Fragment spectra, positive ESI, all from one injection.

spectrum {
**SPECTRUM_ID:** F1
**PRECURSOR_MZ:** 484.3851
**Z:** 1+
85.1020 0.132 "C6H13+"; 89.0604 1.000 "C4H9O2+"
133.0862 0.685 "C6H13O3+"; 163.1123 0.044 "C11H15O+"
177.1123 0.192 "C8H17O4+"; 283.1760 0.065 "C12H27O7+"
327.2018 0.304 "C14H31O8+"; 467.3595 0.059 "C24H51O8+ (loss of NH3)"
}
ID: Likely formula C24H50O8 ([M+NH4]+, ion C24H54NO8+). Likely class: Organooxygen compounds. Estimated probability 0.95. Retention time: 6.0 min.
Structure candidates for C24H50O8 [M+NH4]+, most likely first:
- 55% CCCCCCCCCCOCCOCCOCCOCCOCCOCCOCCO
- 45% something else

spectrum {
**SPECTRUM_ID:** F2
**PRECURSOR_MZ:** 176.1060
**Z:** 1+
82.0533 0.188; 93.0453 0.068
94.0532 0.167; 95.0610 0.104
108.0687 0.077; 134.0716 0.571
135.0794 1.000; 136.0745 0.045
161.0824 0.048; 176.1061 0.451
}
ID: Unassigned. Retention time: 12.0 min.

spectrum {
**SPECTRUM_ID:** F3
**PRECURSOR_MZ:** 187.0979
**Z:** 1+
95.0609 0.041 "C5H7N2+ (loss of C5H4N2)"; 107.0609 0.773 "C6H7N2+ (loss of C4H4N2)"
121.0764 0.044 "C7H9N2+ (loss of C3H2N2)"; 147.0665 0.042 "C7H7N4+ (loss of C3H4)"
148.0871 1.000 "C8H10N3+ (loss of C2HN)"; 149.0948 0.069
162.1028 0.053; 172.0867 0.101
}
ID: Best ion formula, uncertain: C10H11N4+. Estimated probability 0.67. Retention time: 11.7 min.

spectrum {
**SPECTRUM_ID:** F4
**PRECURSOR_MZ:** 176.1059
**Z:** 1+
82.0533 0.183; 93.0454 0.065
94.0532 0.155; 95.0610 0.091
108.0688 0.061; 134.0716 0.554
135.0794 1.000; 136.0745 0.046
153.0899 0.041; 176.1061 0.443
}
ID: No confident match or formula. Retention time: 11.9 min.

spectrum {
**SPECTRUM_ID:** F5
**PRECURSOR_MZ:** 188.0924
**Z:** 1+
79.0297 0.058 "C4H3N2+"; 81.0451 0.091 "C4H5N2+"
93.0452 0.063 "C5H5N2+ (loss of C4H5N3)"; 105.0448 0.068 "C6H5N2+ (loss of C3H5N3)"
105.9714 0.038; 106.0408 0.231 "C5H4N3+ (loss of C4H6N2)"
106.0530 0.350 "C6H6N2+•"; 107.0605 0.101 "C6H7N2+ (loss of C3H3N3)"
108.0560 0.039; 120.0561 0.200 "C6H6N3+ (loss of C3H4N2)"
121.9662 0.054; 122.0713 0.098 "C6H8N3+ (loss of C3H2N2)"
123.9643 0.052; 123.9816 0.085
134.0708 0.063 "C7H8N3+ (loss of C2H2N2)"; 146.0714 0.150 "C8H8N3+ (loss of CH2N2)"
146.9980 0.295; 147.0662 0.954 "C7H7N4+ (loss of C2H3N)"
147.0787 0.333 "C8H9N3+•"; 148.0739 0.206 "C7H8N4+•"
148.0855 0.043; 161.0825 0.355 "C8H9N4+ (loss of HCN)"
165.0088 0.321; 165.0771 0.222
173.0821 0.051; 175.0039 0.078
188.0927 1.000 "C9H10N5+ precursor"
}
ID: Ion formula C9H10N5+; adduct and structure open. Estimated probability 0.98. Retention time: 11.6 min.

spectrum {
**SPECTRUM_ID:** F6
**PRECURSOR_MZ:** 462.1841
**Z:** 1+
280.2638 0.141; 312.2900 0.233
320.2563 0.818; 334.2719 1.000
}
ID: No annotation. Retention time: 8.2 min.

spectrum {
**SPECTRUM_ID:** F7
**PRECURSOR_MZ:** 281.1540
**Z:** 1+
175.0756 1.000 "C11H11O2+"; 235.1120 0.074 "C17H15O+ (loss of C2H6O)"
248.1199 0.047; 263.1434 0.895 "C19H19O+ (loss of H2O)"
281.1538 0.508 "C19H21O2+ precursor"
}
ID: Likely formula C19H20O2 ([M+H]+, ion C19H21O2+). Estimated probability 0.83. Retention time: 6.2 min.

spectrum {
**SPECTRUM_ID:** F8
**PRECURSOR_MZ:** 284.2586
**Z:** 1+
81.0706 1.000 "C6H9+"; 83.0862 0.459 "C6H11+"
93.0704 0.182 "C7H9+"; 95.0861 0.639 "C7H11+"
97.1018 0.421 "C7H13+"; 109.1017 0.547 "C8H13+"
111.0813 0.125 "C7H11O+"; 111.1172 0.218 "C8H15+"
119.0860 0.155 "C9H11+"; 121.1012 0.205 "C9H13+"
123.1173 0.467 "C9H15+"; 125.1330 0.118 "C9H17+"
133.1013 0.217 "C10H13+"; 135.1167 0.161 "C10H15+"
141.1275 0.838 "C9H17O+"; 147.1172 0.159 "C11H15+"
149.1329 0.170 "C11H17+"; 151.1121 0.108 "C10H15O+"
161.1328 0.171; 165.1282 0.112
175.1489 0.145; 221.2261 0.176 "C16H29+ (loss of CH5NO2)"
231.2108 0.612 "C17H27+ (loss of 2 H2O + NH3)"; 239.2382 0.148 "C16H31O+ (loss of CH3NO)"
243.1356 0.315; 249.2215 0.551 "C17H29O+ (loss of H2O + NH3)"
267.2321 0.278 "C17H31O2+ (loss of NH3)"; 284.2592 0.337 "C17H34NO2+ precursor"
}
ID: Ion formula C17H34NO2+; adduct and structure open. Estimated probability 1.00. Retention time: 6.0 min.

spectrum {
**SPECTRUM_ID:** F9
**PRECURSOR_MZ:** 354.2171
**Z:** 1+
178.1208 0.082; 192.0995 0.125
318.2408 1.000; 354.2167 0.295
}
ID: Unassigned. Retention time: 6.5 min.

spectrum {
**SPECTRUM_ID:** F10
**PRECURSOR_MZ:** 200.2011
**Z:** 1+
83.0861 0.009 "C6H11+"; 88.0764 0.163 "C4H10NO+"
100.0762 0.009 "C5H10NO+"; 102.0919 0.102 "C5H12NO+ (loss of C7H14)"
116.1074 0.033 "C6H14NO+ (loss of C6H12)"; 128.9510 0.015
130.1230 0.009 "C7H16NO+ (loss of C5H10)"; 200.2012 1.000 "C12H26NO+ precursor"
}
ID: Likely formula C12H25NO ([M+H]+, ion C12H26NO+). Estimated probability 0.99. Retention time: 5.8 min.
Structure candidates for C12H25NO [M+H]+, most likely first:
- 44% Dodecanamide, CCCCCCCCCCCC(N)=O
- 5% N,N-Dimethyldecanamide, CCCCCCCCCC(=O)N(C)C
- 51% something else

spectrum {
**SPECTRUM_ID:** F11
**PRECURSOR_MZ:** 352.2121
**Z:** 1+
201.1276 1.000 "C14H17O+"; 228.1145 0.048
243.1383 0.395 "C16H19O2+"; 275.1643 0.357 "C17H23O3+ (loss of C2H7NO2)"
303.1597 0.092 "C18H23O4+ (loss of CH7NO)"
}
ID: Likely formula C19H26O5 ([M+NH4]+, ion C19H30NO5+). Estimated probability 0.97. Retention time: 5.9 min.

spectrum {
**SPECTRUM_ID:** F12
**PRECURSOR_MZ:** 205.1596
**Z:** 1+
79.0550 0.079 "C6H7+"; 91.0552 0.057 "C7H7+"
93.0707 0.123 "C7H9+"; 95.0499 0.062 "C6H7O+"
95.0860 0.052 "C7H11+"; 99.9360 0.037
105.0705 0.198 "C8H9+"; 107.0861 0.243 "C8H11+ (loss of C6H10O)"
107.8513 0.037; 117.0703 0.050 "C9H9+ (loss of C5H12O)"
119.0860 0.082 "C9H11+ (loss of C5H10O)"; 121.1020 0.092 "C9H13+ (loss of C5H8O)"
131.0861 0.096 "C10H11+ (loss of C4H10O)"; 135.0805 0.076 "C9H11O+ (loss of C5H10)"
135.1173 0.038 "C10H15+ (loss of C4H6O)"; 145.1018 0.205 "C11H13+ (loss of C3H8O)"
147.1170 0.121 "C11H15+ (loss of C3H6O)"; 149.0964 0.857 "C10H13O+ (loss of C4H8)"
159.1172 0.083 "C12H15+ (loss of C2H6O)"; 161.1329 0.076 "C12H17+ (loss of C2H4O)"
163.0995 0.053; 163.1125 0.152 "C11H15O+ (loss of C3H6)"
163.1492 0.052 "C12H19+ (loss of C2H2O)"; 167.1077 0.048
187.1133 0.055; 187.1489 0.139 "C14H19+ (loss of H2O)"
205.1592 1.000 "C14H21O+ precursor"
}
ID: Ion formula C14H21O+; adduct and structure open. Estimated probability 1.00. Retention time: 5.9 min.

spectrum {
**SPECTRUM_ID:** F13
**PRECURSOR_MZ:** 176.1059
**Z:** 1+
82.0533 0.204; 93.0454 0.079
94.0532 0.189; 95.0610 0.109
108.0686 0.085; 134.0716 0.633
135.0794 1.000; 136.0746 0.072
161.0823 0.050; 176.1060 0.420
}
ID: Unassigned. Retention time: 10.8 min.

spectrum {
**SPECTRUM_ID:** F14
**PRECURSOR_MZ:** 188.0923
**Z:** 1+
79.0298 0.043 "C4H3N2+"; 81.0454 0.067 "C4H5N2+"
105.0452 0.079 "C6H5N2+ (loss of C3H5N3)"; 106.0409 0.166 "C5H4N3+ (loss of C4H6N2)"
106.0531 0.463 "C6H6N2+•"; 107.0608 0.169 "C6H7N2+ (loss of C3H3N3)"
119.0600 0.040 "C7H7N2+ (loss of C2H3N3)"; 120.0561 0.219 "C6H6N3+ (loss of C3H4N2)"
122.0713 0.113 "C6H8N3+ (loss of C3H2N2)"; 123.9646 0.049
123.9818 0.076; 146.0715 0.160 "C8H8N3+ (loss of CH2N2)"
146.9982 0.225; 147.0665 0.894 "C7H7N4+ (loss of C2H3N)"
147.0789 0.411 "C8H9N3+•"; 148.0742 0.160 "C7H8N4+•"
148.0859 0.051; 161.0826 0.294 "C8H9N4+ (loss of HCN)"
165.0088 0.211; 165.0774 0.223
173.0821 0.045; 175.0039 0.070
179.0931 0.039; 188.0929 1.000 "C9H10N5+ precursor"
}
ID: Ion formula C9H10N5+; adduct and structure open. Estimated probability 0.98. Retention time: 12.4 min.

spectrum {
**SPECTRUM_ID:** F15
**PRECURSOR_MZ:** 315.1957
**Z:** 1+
145.0650 0.040 "C10H9O+"; 147.0806 0.043 "C10H11O+"
157.1017 0.040; 171.0804 0.068 "C12H11O+"
173.0959 0.049 "C12H13O+"; 187.1120 1.000 "C13H15O+"
199.1120 0.105 "C14H15O+"; 213.1271 0.057 "C15H17O+"
227.1438 0.090 "C16H19O+ (loss of C4H8O2)"; 241.1223 0.067
255.1382 0.061; 269.1901 0.097 "C19H25O+ (loss of CH2O2)"
283.1333 0.046; 297.1863 0.050
315.1954 0.733 "C20H27O3+ precursor"
}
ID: C20H26O3, [M+H]+: 1,4a-dimethyl-9-oxo-7-propan-2-yl-3,4,10,10a-tetrahydro-2H-phenanthrene-1-carboxylic acid or an isomer (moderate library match). CC(C)c1ccc2c(c1)C(=O)CC1C(C)(C(=O)O)CCCC21C. Compound class: Prenol lipids. Retention time: 5.9 min.

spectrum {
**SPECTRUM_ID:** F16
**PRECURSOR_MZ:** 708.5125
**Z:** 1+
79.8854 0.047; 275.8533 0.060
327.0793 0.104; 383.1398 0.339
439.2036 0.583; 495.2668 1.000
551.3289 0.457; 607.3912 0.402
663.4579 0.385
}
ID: Unknown. Retention time: 10.0 min.

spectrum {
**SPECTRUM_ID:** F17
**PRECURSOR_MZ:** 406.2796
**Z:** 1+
111.0080 0.053 "C5H3O3+"; 129.0185 1.000 "C5H5O4+"
139.0028 0.045; 157.0134 0.062 "C6H5O5+"
185.0811 0.739 "C9H13O4+"; 259.1543 0.211 "C13H23O5+"
}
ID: Likely formula C20H36O7 ([M+NH4]+, ion C20H40NO7+). Likely class: Carboxylic acids and derivatives. Estimated probability 0.99. Retention time: 6.7 min.
Structure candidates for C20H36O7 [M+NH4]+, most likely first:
- 28% CCCCCCOC(=O)C(O)(CC(=O)OCCCC)CC(=O)OCCCC
- 15% CCCCCCOC(=O)CC(O)(CC(=O)OCCCC)C(=O)OCCCC (in silico)
- 4% tributyl 2-ethoxypropane-1,2,3-tricarboxylate, CCCCOC(=O)CC(CC(=O)OCCCC)(OCC)C(=O)OCCCC
- 53% something else

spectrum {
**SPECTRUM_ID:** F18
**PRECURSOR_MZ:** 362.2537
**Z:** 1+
81.0707 0.047 "C6H9+"; 83.0498 0.145 "C5H7O+"
97.0652 0.109 "C6H9O+"; 101.0603 0.202 "C5H9O2+"
111.0446 1.000 "C6H7O2+"; 115.0757 0.354 "C6H11O2+"
129.0549 0.343 "C6H9O3+"; 135.1171 0.201 "C10H15+"
143.0705 0.528 "C7H11O3+"; 147.0655 0.106 "C6H11O4+"
153.1276 0.396 "C10H17O+"; 161.0811 0.337 "C7H13O4+"
185.1540 0.250 "C11H21O2+"; 203.1653 0.042 "C11H23O3+"
281.1748 0.177 "C16H25O4+ (loss of C2H11NO2)"; 295.1909 0.083 "C17H27O4+ (loss of CH9NO2)"
299.1845 0.051 "C16H27O5+ (loss of C2H9NO)"; 313.2018 0.069 "C17H29O5+ (loss of CH7NO)"
331.2117 0.132 "C17H31O6+ (loss of CH5N)"
}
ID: Ion formula C18H36NO6+; adduct and structure open. Likely class: Fatty Acyls. Estimated probability 1.00. Retention time: 6.5 min.

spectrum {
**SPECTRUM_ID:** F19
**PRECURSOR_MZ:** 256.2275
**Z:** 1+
81.0706 0.642 "C6H9+"; 83.0862 0.460 "C6H11+"
85.0656 0.086 "C5H9O+"; 93.0710 0.132 "C7H9+"
95.0861 1.000 "C7H11+"; 97.0658 0.086 "C6H9O+"
97.1019 0.637 "C7H13+"; 107.0865 0.208 "C8H11+"
109.1016 0.482 "C8H13+"; 111.1171 0.301 "C8H15+"
119.0861 0.114 "C9H11+"; 121.1015 0.424 "C9H13+"
123.1180 0.241 "C9H15+"; 125.0973 0.107 "C8H13O+"
133.1018 0.204 "C10H13+"; 135.1176 0.162 "C10H15+"
137.0966 0.106 "C9H13O+"; 137.1331 0.132 "C10H17+"
139.1129 0.106 "C9H15O+"; 147.1169 0.289
151.1129 0.112; 161.1336 0.172 "C12H17+ (loss of C3H13NO2)"
165.1279 0.155; 203.1797 0.523 "C15H23+ (loss of 2 H2O + NH3)"
221.1900 0.442 "C15H25O+ (loss of H2O + NH3)"; 238.2188 0.116 "C15H28NO+ (loss of H2O)"
239.2016 0.143 "C15H27O2+ (loss of NH3)"; 256.2286 0.271 "C15H30NO2+ precursor"
}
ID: Ion formula C15H30NO2+; adduct and structure open. Estimated probability 0.99. Retention time: 5.8 min.

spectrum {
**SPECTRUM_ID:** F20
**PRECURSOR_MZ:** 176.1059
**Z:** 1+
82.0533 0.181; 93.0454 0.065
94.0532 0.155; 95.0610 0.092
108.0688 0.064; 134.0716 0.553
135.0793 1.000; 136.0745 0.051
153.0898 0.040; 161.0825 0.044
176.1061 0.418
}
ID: Not annotated. Retention time: 11.6 min.

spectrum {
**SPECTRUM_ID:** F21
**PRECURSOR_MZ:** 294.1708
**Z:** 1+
89.0604 0.179; 133.0859 0.041
151.0968 0.150 "C6H15O4+"; 189.0912 1.000 "C12H13O2+"
277.1439 0.158 "C16H21O4+ (loss of NH3)"; 277.2406 0.042
}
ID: Likely formula C16H20O4 ([M+NH4]+, ion C16H24NO4+). Estimated probability 0.79. Retention time: 5.7 min.

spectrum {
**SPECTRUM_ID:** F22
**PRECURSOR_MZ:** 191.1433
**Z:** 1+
105.0703 0.091 "C8H9+ (loss of C5H10O)"; 107.0860 0.164 "C8H11+ (loss of C5H8O)"
119.0857 0.060 "C9H11+ (loss of C4H8O)"; 121.1014 0.083 "C9H13+ (loss of C4H6O)"
131.0861 0.097 "C10H11+ (loss of C3H8O)"; 133.1017 0.097 "C10H13+ (loss of C3H6O)"
135.0809 0.133 "C9H11O+ (loss of C4H8)"; 135.1171 0.105 "C10H15+ (loss of C3H4O)"
145.1015 0.076 "C11H13+ (loss of C2H6O)"; 147.1176 0.060 "C11H15+ (loss of C2H4O)"
147.8997 0.051; 149.0829 0.059
149.0963 0.178 "C10H13O+ (loss of C3H6)"; 149.1332 0.211 "C11H17+ (loss of C2H2O)"
150.0267 0.075; 159.0448 0.067
173.0967 0.063; 173.1330 0.095 "C13H17+ (loss of H2O)"
191.1434 1.000 "C13H19O+ precursor"
}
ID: Ion formula C13H19O+; adduct and structure open. Estimated probability 1.00. Retention time: 5.9 min.

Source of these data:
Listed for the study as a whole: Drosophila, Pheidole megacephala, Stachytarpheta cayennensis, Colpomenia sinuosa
Instrument: Q Exactive
Method: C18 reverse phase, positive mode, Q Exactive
Material: seawater dissolved organic matter
Extract: methanol (100%)
Latitude and longitude as deposited: 21.63 N, 158.04 W
Project: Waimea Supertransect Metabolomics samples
